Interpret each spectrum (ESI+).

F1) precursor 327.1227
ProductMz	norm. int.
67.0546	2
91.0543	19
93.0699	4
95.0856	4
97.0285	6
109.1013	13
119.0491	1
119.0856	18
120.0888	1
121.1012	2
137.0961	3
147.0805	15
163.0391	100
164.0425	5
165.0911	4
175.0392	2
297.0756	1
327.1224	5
Putatively 7-[(E)-3-methyl-4-(4-methyl-5-oxo-2H-furan-2-yl)but-2-enoxy]chromen-2-one (C19H18O5, [M+H]+): CC(=CCOc1ccc2ccc(=O)oc2c1)CC1C=C(C)C(=O)O1. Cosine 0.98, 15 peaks. Retention 8.3 min.
Peak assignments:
  m/z 327.1224 C19H19O5+ (precursor)
  m/z 175.0392 C10H7O3+
  m/z 165.0911 C10H13O2+ (piece *CC=C(C)CC1C=C(C)C(=O)O1)
  m/z 163.0391 C9H7O3+ (piece *Oc1ccc2ccc(=O)oc2c1)
  m/z 147.0805 C10H11O+
  m/z 137.0961 C9H13O+
  m/z 121.1012 C9H13+
  m/z 119.0856 C9H11+
  m/z 119.0491 C8H7O+
  m/z 109.1013 C8H13+
  m/z 97.0285 C5H5O2+ (piece *C1C=C(C)C(=O)O1)
  m/z 95.0856 C7H11+
  m/z 93.0699 C7H9+
  m/z 91.0543 C7H7+
  m/z 67.0546 C5H7+

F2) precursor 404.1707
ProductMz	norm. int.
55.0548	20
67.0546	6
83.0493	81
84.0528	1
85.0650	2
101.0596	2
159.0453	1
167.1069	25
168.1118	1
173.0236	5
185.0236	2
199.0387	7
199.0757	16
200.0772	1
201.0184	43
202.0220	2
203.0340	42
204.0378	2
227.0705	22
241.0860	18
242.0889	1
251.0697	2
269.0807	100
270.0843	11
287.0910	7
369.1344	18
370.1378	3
Level 2: [3-hydroxy-3-methyl-1-(7-oxofuro[3,2-g]chromen-9-yl)oxybutan-2-yl] (Z)-2-methylbut-2-enoate | C21H22O7 | [M+NH4]+ | CC=C(C)C(=O)OC(COc1c2occc2cc2ccc(=O)oc12)C(C)(C)O The isomer [3-hydroxy-2-methyl-4-(7-oxofuro[3,2-g]chromen-9-yl)oxybutan-2-yl] (Z)-2-methylbut-2-enoate (CC=C(C)C(=O)OC(C)(C)C(O)COc1c2occc2cc2ccc(=O)oc12) fits about as well. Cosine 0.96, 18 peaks. Retention 8.3 min.
Peak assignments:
  m/z 369.1344 C21H21O6+
  m/z 287.0910 C16H15O5+
  m/z 269.0807 C16H13O4+
  m/z 241.0860 C15H13O3+
  m/z 227.0705 C14H11O3+
  m/z 203.0340 C11H7O4+
  m/z 199.0757 C13H11O2+
  m/z 199.0387 C12H7O3+
  m/z 167.1069 C10H15O2+
  m/z 101.0596 C5H9O2+
  m/z 85.0650 C5H9O+
  m/z 83.0493 C5H7O+
  m/z 67.0546 C5H7+
  m/z 55.0548 C4H7+

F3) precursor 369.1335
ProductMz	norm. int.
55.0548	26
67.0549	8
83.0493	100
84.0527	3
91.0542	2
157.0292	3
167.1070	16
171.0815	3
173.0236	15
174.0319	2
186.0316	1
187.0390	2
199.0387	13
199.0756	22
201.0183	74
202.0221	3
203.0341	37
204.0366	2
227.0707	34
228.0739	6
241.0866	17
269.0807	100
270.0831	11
Composition C21H21O6+; not identified further. Likely class: Coumarins and derivatives. Retention 8.4 min.
Peak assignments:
  m/z 269.0807 C16H13O4+
  m/z 241.0866 C15H13O3+
  m/z 227.0707 C14H11O3+
  m/z 203.0341 C11H7O4+
  m/z 199.0756 C13H11O2+
  m/z 199.0387 C12H7O3+
  m/z 167.1070 C10H15O2+
  m/z 83.0493 C5H7O+
  m/z 67.0549 C5H7+
  m/z 55.0548 C4H7+

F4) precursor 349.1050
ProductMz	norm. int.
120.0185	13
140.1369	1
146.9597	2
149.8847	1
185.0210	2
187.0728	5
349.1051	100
[M+Na]+ of C19H18O5: CC(=CCOc1ccc2ccc(=O)oc2c1)CC1C=C(C)C(=O)O1, or an isomer much like it. Likely class: Coumarins and derivatives. Retention 8.4 min.
Possible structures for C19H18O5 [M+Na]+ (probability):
  CC(=CCOc1ccc2ccc(=O)oc2c1)CC1C=C(C)C(=O)O1 (0.23)
  Geiparvarin, CC(=CCOc1ccc2ccc(=O)oc2c1)C1=CC(=O)C(C)(C)O1 (0.09)
  none of these (0.68)
Peak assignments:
  m/z 349.1051 C19H18NaO5+ (precursor)
  m/z 187.0728 C10H12NaO2+
  m/z 185.0210 C9H6NaO3+

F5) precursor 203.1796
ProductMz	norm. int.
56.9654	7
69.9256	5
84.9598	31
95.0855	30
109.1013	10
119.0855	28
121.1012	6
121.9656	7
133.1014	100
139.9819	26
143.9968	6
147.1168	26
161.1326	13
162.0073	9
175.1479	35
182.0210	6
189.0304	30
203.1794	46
Composition C15H23+; not identified further. Retention 8.4 min.
Peak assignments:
  m/z 203.1794 C15H23+ (precursor)
  m/z 175.1479 C13H19+
  m/z 161.1326 C12H17+
  m/z 147.1168 C11H15+
  m/z 133.1014 C10H13+
  m/z 121.1012 C9H13+
  m/z 119.0855 C9H11+
  m/z 109.1013 C8H13+
  m/z 95.0855 C7H11+

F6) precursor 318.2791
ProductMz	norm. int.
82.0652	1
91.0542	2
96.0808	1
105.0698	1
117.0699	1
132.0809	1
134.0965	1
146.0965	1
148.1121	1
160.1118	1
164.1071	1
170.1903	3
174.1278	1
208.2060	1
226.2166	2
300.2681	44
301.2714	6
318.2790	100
[M+H]+ of C21H35NO. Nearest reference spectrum Preussin, CCCCCCCCCC1CC(O)C(Cc2ccccc2)N1C; the fit is partial, so an isomer is as likely. Class: Organic nitrogen compounds > Organonitrogen compounds. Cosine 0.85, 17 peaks. Retention 8.4 min.
Peak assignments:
  m/z 318.2790 C21H36NO+ (precursor)
  m/z 300.2681 C21H34N+
  m/z 226.2166 C14H28NO+
  m/z 208.2060 C14H26N+
  m/z 174.1278 C12H16N+
  m/z 170.1903 C11H24N+
  m/z 164.1071 C10H14NO+
  m/z 160.1118 C11H14N+
  m/z 148.1121 C10H14N+
  m/z 146.0965 C10H12N+
  m/z 134.0965 C9H12N+
  m/z 132.0809 C9H10N+
  m/z 117.0699 C9H9+
  m/z 105.0698 C8H9+
  m/z 96.0808 C6H10N+
  m/z 91.0542 C7H7+
  m/z 82.0652 C5H8N+

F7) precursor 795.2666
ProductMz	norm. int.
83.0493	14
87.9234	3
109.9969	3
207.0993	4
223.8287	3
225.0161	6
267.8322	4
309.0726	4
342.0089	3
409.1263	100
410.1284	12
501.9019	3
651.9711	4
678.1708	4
Composition C42H44NaO14+; not identified further. Likely class: Coumarins and derivatives. Retention 8.4 min.
Peak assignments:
  m/z 225.0161 C11H6NaO4+
  m/z 83.0493 C5H7O+

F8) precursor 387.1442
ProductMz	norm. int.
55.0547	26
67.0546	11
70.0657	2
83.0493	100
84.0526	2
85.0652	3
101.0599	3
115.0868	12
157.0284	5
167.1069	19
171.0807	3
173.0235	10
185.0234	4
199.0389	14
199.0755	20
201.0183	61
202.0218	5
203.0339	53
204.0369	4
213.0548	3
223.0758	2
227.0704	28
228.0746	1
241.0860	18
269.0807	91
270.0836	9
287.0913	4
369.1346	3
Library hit: [3-hydroxy-3-methyl-1-(7-oxofuro[3,2-g]chromen-9-yl)oxybutan-2-yl] (Z)-2-methylbut-2-enoate; C21H22O7; [M+H]+; CC=C(C)C(=O)OC(COc1c2occc2cc2ccc(=O)oc12)C(C)(C)O. The isomer [3-hydroxy-2-methyl-4-(7-oxofuro[3,2-g]chromen-9-yl)oxybutan-2-yl] (Z)-2-methylbut-2-enoate (CC=C(C)C(=O)OC(C)(C)C(O)COc1c2occc2cc2ccc(=O)oc12) fits about as well. Belongs to Coumarins and derivatives. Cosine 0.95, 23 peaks. Retention 8.4 min.
Peak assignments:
  m/z 369.1346 C21H21O6+
  m/z 287.0913 C16H15O5+
  m/z 269.0807 C16H13O4+
  m/z 241.0860 C15H13O3+
  m/z 227.0704 C14H11O3+
  m/z 213.0548 C13H9O3+
  m/z 203.0339 C11H7O4+
  m/z 199.0755 C13H11O2+
  m/z 199.0389 C12H7O3+
  m/z 171.0807 C12H11O+
  m/z 167.1069 C10H15O2+
  m/z 101.0599 C5H9O2+
  m/z 85.0652 C5H9O+
  m/z 83.0493 C5H7O+
  m/z 67.0546 C5H7+
  m/z 55.0547 C4H7+

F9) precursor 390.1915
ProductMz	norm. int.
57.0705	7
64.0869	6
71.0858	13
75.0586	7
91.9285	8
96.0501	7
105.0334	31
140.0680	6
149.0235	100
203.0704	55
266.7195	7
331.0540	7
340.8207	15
Composition C21H28NO6+; not identified further. Retention 8.5 min.
Peak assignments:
  m/z 203.0704 C12H11O3+
  m/z 149.0235 C8H5O3+
  m/z 105.0334 C7H5O+
  m/z 71.0858 C5H11+
  m/z 57.0705 C4H9+

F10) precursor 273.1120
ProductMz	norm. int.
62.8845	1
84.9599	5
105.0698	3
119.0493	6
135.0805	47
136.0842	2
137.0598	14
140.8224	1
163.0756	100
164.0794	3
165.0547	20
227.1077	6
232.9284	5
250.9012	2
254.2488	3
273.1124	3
Putatively Angolensin (r) (C16H16O4, [M+H]+): COc1ccc(C(C)C(=O)c2ccc(O)cc2O)cc1. Class: Alpha-methyldeoxybenzoin flavonoids. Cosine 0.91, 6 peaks. Retention 8.8 min.
Peak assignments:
  m/z 273.1124 C16H17O4+ (precursor)
  m/z 227.1077 C15H15O2+
  m/z 165.0547 C9H9O3+ (piece *C(C)C(=O)c1ccc(O)cc1O)
  m/z 163.0756 C10H11O2+ (piece *C(=O)C(C)c1ccc(OC)cc1)
  m/z 137.0598 C8H9O2+
  m/z 135.0805 C9H11O+ (piece *C(C)c1ccc(OC)cc1)
  m/z 119.0493 C8H7O+

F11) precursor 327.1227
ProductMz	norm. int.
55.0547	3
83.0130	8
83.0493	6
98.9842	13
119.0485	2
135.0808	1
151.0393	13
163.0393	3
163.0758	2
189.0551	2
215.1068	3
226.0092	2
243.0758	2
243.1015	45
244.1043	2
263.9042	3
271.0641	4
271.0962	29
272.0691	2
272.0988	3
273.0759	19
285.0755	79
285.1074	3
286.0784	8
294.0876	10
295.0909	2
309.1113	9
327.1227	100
Composition C19H19O5+; not identified further. Retention 8.9 min.
Peak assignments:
  m/z 327.1227 C19H19O5+ (precursor)
  m/z 309.1113 C19H17O4+
  m/z 294.0876 C18H14O4+•
  m/z 285.0755 C16H13O5+
  m/z 273.0759 C15H13O5+
  m/z 271.0962 C16H15O4+
  m/z 243.1015 C15H15O3+
  m/z 151.0393 C8H7O3+
  m/z 83.0493 C5H7O+
  m/z 83.0130 C4H3O2+

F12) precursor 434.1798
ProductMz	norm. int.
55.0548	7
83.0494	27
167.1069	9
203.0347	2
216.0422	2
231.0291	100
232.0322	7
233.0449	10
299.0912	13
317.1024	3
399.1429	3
C22H24O8, seen as [M+NH4]+. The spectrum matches [3-hydroxy-1-(4-methoxy-7-oxofuro[3,2-g]chromen-9-yl)oxy-3-methylbutan-2-yl] (E)-2-methylbut-2-enoate, CC=C(C)C(=O)OC(COc1c2occc2c(OC)c2ccc(=O)oc12)C(C)(C)O (MSI level 2). (Phenylpropanoids and polyketides / Coumarins and derivatives). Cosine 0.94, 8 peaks. Retention 9.0 min.
Peak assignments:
  m/z 299.0912 C17H15O5+
  m/z 233.0449 C12H9O5+ (piece *Oc1c2occc2c(OC)c2ccc(=O)oc12)
  m/z 231.0291 C12H7O5+ (piece *Oc1c2occc2c(OC)c2ccc(=O)oc12)
  m/z 167.1069 C10H15O2+
  m/z 83.0494 C5H7O+ (piece *C(=O)C(C)=CC)
  m/z 55.0548 C4H7+ (piece *C(C)=CC)

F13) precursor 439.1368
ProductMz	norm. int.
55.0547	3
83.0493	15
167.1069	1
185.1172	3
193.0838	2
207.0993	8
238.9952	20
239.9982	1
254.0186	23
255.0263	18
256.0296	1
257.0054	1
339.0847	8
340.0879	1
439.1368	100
C22H24NaO8+; most likely C22H24O8 as [M+Na]+. No structure assigned. Likely class: Coumarins and derivatives. Retention 9.0 min.
Possible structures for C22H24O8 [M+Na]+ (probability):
  CC=C(C)C(=O)OC(COc1c2occc2c(OC)c2ccc(=O)oc12)C(C)(C)O (0.27)
  7H-Furo[3,2-g][1]benzopyran, 2-butenoic acid deriv., CC=C(C)C(=O)OC(COc1c2ccoc2c(OC)c2oc(=O)ccc12)C(C)(C)O (0.25)
  none of these (0.48)
Peak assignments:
  m/z 439.1368 C22H24NaO8+ (precursor)
  m/z 257.0054 C11H6NaO6+
  m/z 255.0263 C12H8NaO5+
  m/z 254.0186 C12H7NaO5+•
  m/z 207.0993 C10H16NaO3+
  m/z 193.0838 C9H14NaO3+
  m/z 185.1172 C10H17O3+
  m/z 83.0493 C5H7O+
  m/z 55.0547 C4H7+

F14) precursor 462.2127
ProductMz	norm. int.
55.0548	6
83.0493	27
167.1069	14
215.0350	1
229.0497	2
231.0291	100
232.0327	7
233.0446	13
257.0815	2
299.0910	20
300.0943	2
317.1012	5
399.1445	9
C24H32NO8+; most likely C24H28O8 as [M+NH4]+. No structure assigned. Likely class: Coumarins and derivatives. Retention 9.0 min.
Possible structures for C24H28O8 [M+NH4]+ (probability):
  CC=C(C)C(=O)OC(COc1c2occc2c(OC)c2ccc(=O)oc12)C(C)(C)OCC (in silico) (0.20)
  none of these (0.80)
Peak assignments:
  m/z 399.1445 C22H23O7+
  m/z 317.1012 C17H17O6+
  m/z 299.0910 C17H15O5+
  m/z 233.0446 C12H9O5+
  m/z 231.0291 C12H7O5+
  m/z 167.1069 C10H15O2+
  m/z 83.0493 C5H7O+
  m/z 55.0548 C4H7+

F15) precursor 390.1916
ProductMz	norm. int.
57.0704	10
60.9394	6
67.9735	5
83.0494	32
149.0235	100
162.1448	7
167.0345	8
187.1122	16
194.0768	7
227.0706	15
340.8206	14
C21H28NO6+; most likely C21H24O6 as [M+NH4]+. No structure assigned. Retention 9.3 min.
Peak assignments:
  m/z 227.0706 C14H11O3+
  m/z 187.1122 C13H15O+
  m/z 167.0345 C8H7O4+
  m/z 149.0235 C8H5O3+
  m/z 83.0494 C5H7O+
  m/z 57.0704 C4H9+

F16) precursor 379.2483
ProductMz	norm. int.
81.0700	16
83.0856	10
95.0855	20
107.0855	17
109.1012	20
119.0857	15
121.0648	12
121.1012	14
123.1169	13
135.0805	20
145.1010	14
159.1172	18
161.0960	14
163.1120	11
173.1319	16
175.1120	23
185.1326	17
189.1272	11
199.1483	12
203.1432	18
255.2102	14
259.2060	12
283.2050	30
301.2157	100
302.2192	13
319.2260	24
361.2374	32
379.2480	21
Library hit: 5-[5-(acetyloxymethyl)-1,2,4a-trimethyl-7-oxo-3,4,8,8a-tetrahydro-2H-naphthalen-1-yl]-3-methylpentanoic acid; C22H34O5; [M+H]+; C(OC(C)=O)C1=CC(=O)CC2C1(C)CCC(C)C2(C)CCC(C)CC(=O)O. Retention 9.3 min.
Peak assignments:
  m/z 379.2480 C22H35O5+ (precursor)
  m/z 361.2374 C22H33O4+
  m/z 319.2260 C20H31O3+
  m/z 301.2157 C20H29O2+
  m/z 283.2050 C20H27O+
  m/z 259.2060 C18H27O+
  m/z 255.2102 C19H27+
  m/z 203.1432 C14H19O+
  m/z 199.1483 C15H19+
  m/z 189.1272 C13H17O+
  m/z 185.1326 C14H17+
  m/z 175.1120 C12H15O+
  m/z 173.1319 C13H17+
  m/z 163.1120 C11H15O+
  m/z 161.0960 C11H13O+
  m/z 159.1172 C12H15+
  m/z 145.1010 C11H13+
  m/z 135.0805 C9H11O+
  m/z 123.1169 C9H15+
  m/z 121.1012 C9H13+
  m/z 121.0648 C8H9O+
  m/z 119.0857 C9H11+
  m/z 109.1012 C8H13+
  m/z 107.0855 C8H11+
  m/z 95.0855 C7H11+
  m/z 83.0856 C6H11+
  m/z 81.0700 C6H9+

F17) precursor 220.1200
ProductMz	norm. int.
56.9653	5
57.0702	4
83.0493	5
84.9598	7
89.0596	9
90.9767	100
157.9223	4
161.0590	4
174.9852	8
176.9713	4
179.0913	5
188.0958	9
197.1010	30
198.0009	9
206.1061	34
Unassigned. Retention 9.5 min.

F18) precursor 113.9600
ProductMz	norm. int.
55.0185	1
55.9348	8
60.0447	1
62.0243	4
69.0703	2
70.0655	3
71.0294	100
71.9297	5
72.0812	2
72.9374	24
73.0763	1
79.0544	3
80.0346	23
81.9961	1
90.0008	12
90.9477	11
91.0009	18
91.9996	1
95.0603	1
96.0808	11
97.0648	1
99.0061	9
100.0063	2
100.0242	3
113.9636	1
No annotation. Retention 9.5 min.

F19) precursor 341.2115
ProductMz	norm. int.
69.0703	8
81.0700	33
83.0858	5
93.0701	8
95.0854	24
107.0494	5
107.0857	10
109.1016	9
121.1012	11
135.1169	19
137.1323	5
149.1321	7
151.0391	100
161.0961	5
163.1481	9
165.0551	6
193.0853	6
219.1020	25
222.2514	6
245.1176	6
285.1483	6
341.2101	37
Composition C22H29O3+; not identified further. Retention 9.8 min.
Peak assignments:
  m/z 341.2101 C22H29O3+ (precursor)
  m/z 285.1483 C18H21O3+
  m/z 245.1176 C15H17O3+
  m/z 219.1020 C13H15O3+
  m/z 193.0853 C11H13O3+
  m/z 165.0551 C9H9O3+
  m/z 163.1481 C12H19+
  m/z 161.0961 C11H13O+
  m/z 151.0391 C8H7O3+
  m/z 149.1321 C11H17+
  m/z 137.1323 C10H17+
  m/z 135.1169 C10H15+
  m/z 121.1012 C9H13+
  m/z 109.1016 C8H13+
  m/z 107.0857 C8H11+
  m/z 107.0494 C7H7O+
  m/z 95.0854 C7H11+
  m/z 93.0701 C7H9+
  m/z 83.0858 C6H11+
  m/z 81.0700 C6H9+
  m/z 69.0703 C5H9+

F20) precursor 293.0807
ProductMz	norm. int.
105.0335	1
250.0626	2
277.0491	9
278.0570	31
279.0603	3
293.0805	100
C18H12O4, seen as [M+H]+. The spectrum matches karanjin, COc1c(-c2ccccc2)oc2c(ccc3occc32)c1=O (MSI level 2). (Flavonoids). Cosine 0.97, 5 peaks. Retention 10.1 min.
Peak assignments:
  m/z 293.0805 C18H13O4+ (precursor)
  m/z 278.0570 C17H10O4+•
  m/z 277.0491 C17H9O4+
  m/z 105.0335 C7H5O+

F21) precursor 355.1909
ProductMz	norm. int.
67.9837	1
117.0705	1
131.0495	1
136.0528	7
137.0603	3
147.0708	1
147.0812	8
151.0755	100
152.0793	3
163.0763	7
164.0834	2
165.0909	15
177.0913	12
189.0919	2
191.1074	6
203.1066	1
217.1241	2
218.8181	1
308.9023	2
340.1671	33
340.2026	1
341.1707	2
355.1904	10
Composition C22H27O4+; not identified further. Retention 10.3 min.
Peak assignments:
  m/z 355.1904 C22H27O4+ (precursor)
  m/z 340.1671 C21H24O4+•
  m/z 191.1074 C12H15O2+
  m/z 177.0913 C11H13O2+
  m/z 165.0909 C10H13O2+
  m/z 163.0763 C10H11O2+
  m/z 151.0755 C9H11O2+
  m/z 147.0812 C10H11O+

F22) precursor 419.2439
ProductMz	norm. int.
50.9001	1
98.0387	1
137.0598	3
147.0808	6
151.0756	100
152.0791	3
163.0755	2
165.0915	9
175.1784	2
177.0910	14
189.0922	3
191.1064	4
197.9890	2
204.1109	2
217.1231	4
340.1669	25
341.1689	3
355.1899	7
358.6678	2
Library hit: 4-[(2R,3R)-3-[(3,4-dimethoxyphenyl)methyl]-4-methoxy-2-(methoxymethyl)butyl]-1,2-dimethoxybenzene; C24H34O6; [M+H]+; COCC(Cc1ccc(OC)c(OC)c1)C(COC)Cc1ccc(OC)c(OC)c1. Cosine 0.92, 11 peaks. Retention 10.4 min.
Peak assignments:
  m/z 355.1899 C22H27O4+
  m/z 340.1669 C21H24O4+•
  m/z 217.1231 C14H17O2+
  m/z 191.1064 C12H15O2+
  m/z 189.0922 C12H13O2+
  m/z 177.0910 C11H13O2+
  m/z 165.0915 C10H13O2+
  m/z 163.0755 C10H11O2+
  m/z 151.0756 C9H11O2+ (piece *Cc1ccc(OC)c(OC)c1)
  m/z 147.0808 C10H11O+
  m/z 137.0598 C8H9O2+ (piece *c1ccc(OC)c(OC)c1)

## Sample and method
Instrument: Q-Exactive plus
Sample metadata: method: MS1 resolution 17K, TOP4; material: NIH standard mixture; dose: concentration level 3; run type: standard
Data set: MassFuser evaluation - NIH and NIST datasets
